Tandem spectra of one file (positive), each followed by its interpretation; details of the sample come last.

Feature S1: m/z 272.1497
# strong [> 10 %]
111.044 [C6H7O2+] 167.107 [C10H15O2+] 255.123 [C13H19O5+ loss of NH3] 209.118 [C12H17O3+ loss of CH5NO2] 237.113 [C13H17O4+ loss of H2O + NH3] 139.112 [C9H15O+] 109.065 [C7H9O+] 219.102 [C13H15O3+ loss of 2 H2O + NH3] 121.101 [C9H13+]
# weak [≤ 10 %]
123.117 [C9H15+]
Interpretation: Likely formula C13H18O5 ([M+NH4]+, ion C13H22NO5+). Estimated probability 0.98. Eluted at 4.8 min.

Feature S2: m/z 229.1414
# strong [> 10 %]
229.141 [C10H22NaO4+ precursor] 141.091 [C8H13O2+ loss of C2H9NaO2] 169.086
# weak [≤ 10 %]
123.081 [C8H11O+] 109.065 [C7H9O+] 151.076 99.081 [C6H11O+] 111.044 137.060 183.102
Interpretation: Likely formula C10H22O4 ([M+Na]+, ion C10H22NaO4+). Likely class: Organooxygen compounds. Another ion of the same compound would help confirm this. Estimated probability 0.92. Eluted at 4.7 min.

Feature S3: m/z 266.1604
# strong [> 10 %]
111.044 [C6H7O2+] 217.107 [C10H17O5+ loss of CH7NO] 143.070 [C7H11O3+] 187.097 [C9H15O4+ loss of C2H9NO2] 161.081 [C7H13O4+] 115.075 [C6H11O2+] 155.070 [C8H11O3+] 173.081 [C8H13O4+ loss of C3H11NO2] 129.055 [C6H9O3+] 249.133 [C11H21O6+ loss of NH3]
Interpretation: Likely formula C11H20O6 ([M+NH4]+, ion C11H24NO6+). Estimated probability 1.00. Eluted at 4.8 min.
Possible structures for C11H20O6 [M+NH4]+ (probability): 6-O-[2-(2-hydroxyethoxy)ethyl] 1-O-methyl hexanedioate, COC(=O)CCCCC(=O)OCCOCCO (in silico), p=0.15; O=C(O)CCCCCC(=O)OCCOCCO (in silico), p=0.03; none of these, p=0.82

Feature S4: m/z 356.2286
# strong [> 10 %]
101.060 [C5H9O2+] 133.086 [C6H13O3+] 89.060 [C4H9O2+] 113.060 [C6H9O2+] 307.175 [C14H27O7+ loss of CH7NO] 87.044 [C4H7O2+]
# weak [≤ 10 %]
177.112 [C8H17O4+] 221.139 131.070 339.201
Interpretation: Likely formula C15H30O8 ([M+NH4]+, ion C15H34NO8+). Likely class: Organooxygen compounds. Estimated probability 0.95. Eluted at 4.7 min.
Possible structures for C15H30O8 [M+NH4]+ (probability): OCCOCCOCCOCCOCCOCCOCC1CO1, p=0.12; O=CCCOCCOCCOCCOCCOCCOCCO (in silico), p=0.06; CC(=O)COCCOCCOCCOCCOCCOCCO (in silico), p=0.04; none of these, p=0.78

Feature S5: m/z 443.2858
# strong [> 10 %]
89.060 [C4H9O2+] 133.086 [C6H13O3+] 99.081 [C6H11O+] 87.044 [C4H7O2+] 177.112 [C8H17O4+] 81.070 [C6H9+] 143.107 [C8H15O2+]
# weak [≤ 10 %]
195.123 [C8H19O5+] 443.283 [C20H43O10+ precursor] 151.097 [C6H15O4+]
Interpretation: Likely formula C20H42O10 ([M+H]+, ion C20H43O10+). Likely class: Organooxygen compounds. Estimated probability 0.96. Eluted at 4.9 min.
Possible structures for C20H42O10 [M+H]+ (probability): CCC(CO)(COCCOCCOCCO)COCCOCCOCCOCCO (in silico), p=0.08; CCC(COCCOCCO)(COCCOCCO)COCCOCCOCCO, p=0.07; CCC(O)COCCOCCOCCOCCOCCOCCOCCOCCO, p=0.04; OCCOCCOCCOCCOCCCCC(O)COCCOCCOCCO (in silico), p=0.03; none of these, p=0.78

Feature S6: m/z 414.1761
# strong [> 10 %]
379.138 [C19H23O8+ loss of H2O + NH3] 361.128 [C19H21O7+ loss of 2 H2O + NH3] 333.134 [C18H21O6+ loss of CH7NO3] 397.150 [C19H25O9+ loss of NH3] 351.145 [C18H23O7+ loss of CH5NO2] 315.123 [C18H19O5+ loss of CH9NO4] 89.060 [C4H9O2+] 319.118 [C17H19O6+ loss of C2H9NO3] 273.113 [C16H17O4+] 133.086 [C6H13O3+]
Interpretation: Likely formula C19H24O9 ([M+NH4]+, ion C19H28NO9+). Estimated probability 0.97. Eluted at 4.8 min.

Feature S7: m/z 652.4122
# strong [> 10 %]
89.060 [C4H9O2+] 133.086 [C6H13O3+] 177.112 [C8H17O4+] 230.175 87.044 [C4H7O2+] 174.113
# weak [≤ 10 %]
131.071 [C6H11O3+] 635.385 [C28H59O15+ loss of NH3] 175.097 [C8H15O4+] 221.139 [C10H21O5+]
Interpretation: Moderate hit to HO-PEG14-OH, OCCOCCOCCOCCOCCOCCOCCOCCOCCOCCOCCOCCOCCOCCO; C28H58O15 as [M+NH4]+. The formula is firmer than the structure. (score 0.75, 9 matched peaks). Eluted at 4.8 min.

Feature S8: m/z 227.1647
# strong [> 10 %]
109.101 [C8H13+] 125.096 [C8H13O+] 151.112 [C10H15O+ loss of C3H8O2] 123.081 [C8H11O+] 209.154 [C13H21O2+ loss of H2O] 127.112 [C8H15O+] 99.044 [C5H7O2+] 133.101 [C10H13+ loss of C3H10O3] 191.143 [C13H19O+ loss of 2 H2O] 173.133 [C13H17+ loss of 3 H2O]
Interpretation: Likely formula C13H22O3 ([M+H]+, ion C13H23O3+). Estimated probability 0.89. Eluted at 4.9 min.
Possible structures for C13H22O3 [M+H]+ (probability): 6,6-dimethyl-2,5,10-undecanetrione, CC(=O)CCCC(C)(C)C(=O)CCC(C)=O, p=0.19; none of these, p=0.81

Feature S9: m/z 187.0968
# strong [> 10 %]
155.070 [C8H11O3+ loss of CH4O] 187.097 [C9H15O4+ precursor] 111.044 [C6H7O2+ loss of C3H8O2] 114.055 100.076 127.075 [C7H11O2+ loss of C2H4O2] 83.049 [C5H7O+] 99.081 [C6H11O+ loss of C3H4O3] 129.055 [C6H9O3+ loss of C3H6O] 81.070 [C6H9+]
Interpretation: The ion is C9H15O4+. Estimated probability 1.00. Eluted at 4.8 min.

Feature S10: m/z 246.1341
# strong [> 10 %]
169.086 [C9H13O3+ loss of C2H7NO2] 229.107 [C11H17O5+ loss of NH3] 141.091 [C8H13O2+] 123.081 [C8H11O+] 211.133
# weak [≤ 10 %]
193.122 211.097 [C11H15O4+ loss of H2O + NH3] 109.065 [C7H9O+] 95.086 125.060
Interpretation: Likely formula C11H16O5 ([M+NH4]+, ion C11H20NO5+). Estimated probability 0.99. Eluted at 4.7 min.

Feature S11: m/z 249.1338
# strong [> 10 %]
111.044 [C6H7O2+] 115.075 [C6H11O2+] 143.070 [C7H11O3+] 155.070 [C8H11O3+ loss of C3H10O3] 187.097 [C9H15O4+ loss of C2H6O2] 217.107 [C10H17O5+ loss of CH4O] 161.081 [C7H13O4+ loss of C4H8O2] 173.081 [C8H13O4+ loss of C3H8O2] 129.055 [C6H9O3+] 83.049 [C5H7O+]
Interpretation: Likely formula C11H20O6 ([M+H]+, ion C11H21O6+). Estimated probability 0.99. Eluted at 4.8 min.
Possible structures for C11H20O6 [M+H]+ (probability): 6-O-[2-(2-hydroxyethoxy)ethyl] 1-O-methyl hexanedioate, COC(=O)CCCCC(=O)OCCOCCO (in silico), p=0.13; O=C(O)CCCCCC(=O)OCCOCCO (in silico), p=0.04; none of these, p=0.83

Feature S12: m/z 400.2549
# strong [> 10 %]
101.060 [C5H9O2+] 89.060 [C4H9O2+] 133.086 [C6H13O3+] 113.060 [C6H9O2+] 177.112 [C8H17O4+] 87.044 [C4H7O2+] 351.202 [C16H31O8+ loss of CH7NO]
# weak [≤ 10 %]
365.161 365.123 383.228
Interpretation: Likely formula C17H34O9 ([M+NH4]+, ion C17H38NO9+). Estimated probability 0.98. Eluted at 5.0 min.

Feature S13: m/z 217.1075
# strong [> 10 %]
155.070 [C8H11O3+ loss of C2H6O2] 173.081 [C8H13O4+ loss of C2H4O] 111.044 [C6H7O2+] 217.107 [C10H17O5+ precursor] 83.049 [C5H7O+] 129.055 [C6H9O3+ loss of C4H8O2] 101.060 [C5H9O2+]
# weak [≤ 10 %]
89.060 [C4H9O2+] 199.096 [C10H15O4+ loss of H2O] 127.075 [C7H11O2+ loss of C3H6O3]
Interpretation: The ion is C10H17O5+. May be an in-source fragment. Estimated probability 0.99. Eluted at 4.8 min.

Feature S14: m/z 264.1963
# strong [> 10 %]
264.196 [C16H26NO2+ precursor] 91.054 [C7H7+] 172.133 [C9H18NO2+ loss of C7H8]
# weak [≤ 10 %]
129.091 [C7H13O2+]
Interpretation: Likely formula C16H26NO2 ([M]+, ion C16H26NO2+). Estimated probability 0.93. Eluted at 4.8 min.
Possible structures (probability): COC(=O)CCCCC[N+](C)(C)Cc1ccccc1 as [M]+ (in silico), p=0.21; methyl 6-[benzyl(ethyl)amino]hexanoate, CCN(CCCCCC(=O)OC)Cc1ccccc1 as [M+H]+, p=0.09; none of these, p=0.70

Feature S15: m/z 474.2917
# strong [> 10 %]
99.044 [C5H7O2+] 87.044 [C4H7O2+] 89.060 [C4H9O2+] 131.070 [C6H11O3+] 133.086 [C6H13O3+] 117.055 [C5H9O3+]
# weak [≤ 10 %]
175.097 [C8H15O4+] 177.112 [C8H17O4+] 161.081 [C7H13O4+] 457.263
Interpretation: Likely formula C20H40O11 ([M+NH4]+, ion C20H44NO11+). Estimated probability 0.98. Eluted at 4.9 min.
Possible structures for C20H40O11 [M+NH4]+ (probability): COC(=O)CCOCCOCCOCCOCCOCCOCCOCCOCCO, p=0.45; none of these, p=0.55

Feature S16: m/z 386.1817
# strong [> 10 %]
89.060 [C4H9O2+] 351.144 [C18H23O7+ loss of H2O + NH3] 133.086 [C6H13O3+] 333.134 [C18H21O6+ loss of 2 H2O + NH3] 305.139 [C17H21O5+ loss of CH7NO3] 117.055 [C5H9O3+] 369.155 [C18H25O8+ loss of NH3] 323.150 [C17H23O6+ loss of CH5NO2] 287.128 [C17H19O4+ loss of CH9NO4] 273.113 [C16H17O4+]
Interpretation: Likely formula C18H24O8 ([M+NH4]+, ion C18H28NO8+). Estimated probability 0.94. Eluted at 4.9 min.

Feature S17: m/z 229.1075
# strong [> 10 %]
169.086 [C9H13O3+ loss of C2H4O2] 141.091 [C8H13O2+ loss of C3H4O3] 123.081 [C8H11O+] 109.065 [C7H9O+] 99.081 [C6H11O+]
# weak [≤ 10 %]
151.076 [C9H11O2+ loss of C2H6O3] 111.044 [C6H7O2+] 95.086 [C7H11+] 179.070 [C10H11O3+ loss of CH6O2] 197.081
Interpretation: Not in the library, but it fragments like Papyracillic acid A (C=C1C(C)C(C)(O)OC12OC(=O)C=C2OC) offset by +2.0157 = +H2. Likely C11H16O5, observed as [M+H]+. The link is tentative. Eluted at 4.7 min.

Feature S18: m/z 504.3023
# strong [> 10 %]
89.060 [C4H9O2+] 117.055 [C5H9O3+] 133.086 [C6H13O3+] 177.112 [C8H17O4+] 87.044 [C4H7O2+] 161.081 [C7H13O4+]
# weak [≤ 10 %]
147.102 103.075 131.071 [C6H11O3+] 221.138 [C10H21O5+]
Interpretation: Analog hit: undecaethylene glycol | OCCOCCOCCOCCOCCOCCOCCOCCOCCOCCOCCO | [M+NH4]+ | delta -16.0313 | -CH4. Ion C21H46NO12+, neutral C21H42O12. The scaffold is a hypothesis. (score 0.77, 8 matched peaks). Eluted at 4.8 min.

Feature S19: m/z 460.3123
# strong [> 10 %]
89.060 [C4H9O2+] 133.086 [C6H13O3+] 177.113 [C8H17O4+] 230.175 [C12H24NO3+] 425.141 87.044 [C4H7O2+]
# weak [≤ 10 %]
174.113 [C8H16NO3+] 407.126 347.113 301.108
Interpretation: Likely formula C20H42O10 ([M+NH4]+, ion C20H46NO10+). Estimated probability 0.92. Eluted at 4.8 min.

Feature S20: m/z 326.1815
# strong [> 10 %]
99.044 [C5H7O2+] 117.055 [C5H9O3+] 163.133 [C8H19O3+] 87.044 [C4H7O2+] 85.029 [C4H5O2+]
# weak [≤ 10 %]
107.070 [C4H11O3+] 129.055 [C6H9O3+] 131.070 [C6H11O3+] 89.060 [C4H9O2+] 101.060 [C5H9O2+]
Interpretation: Likely formula C13H24O8 ([M+NH4]+, ion C13H28NO8+). Estimated probability 0.97. Eluted at 4.9 min.

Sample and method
Source given for the study: environmental samples
Instrument: Q Exactive
Preparation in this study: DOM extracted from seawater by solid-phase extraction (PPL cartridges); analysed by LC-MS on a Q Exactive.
Method: Q Exactive LC-MS
Material: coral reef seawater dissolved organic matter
Extract: solid-phase extraction (PPL)
Setting: coral reef
Title: DOM - Curacao Coral Reef
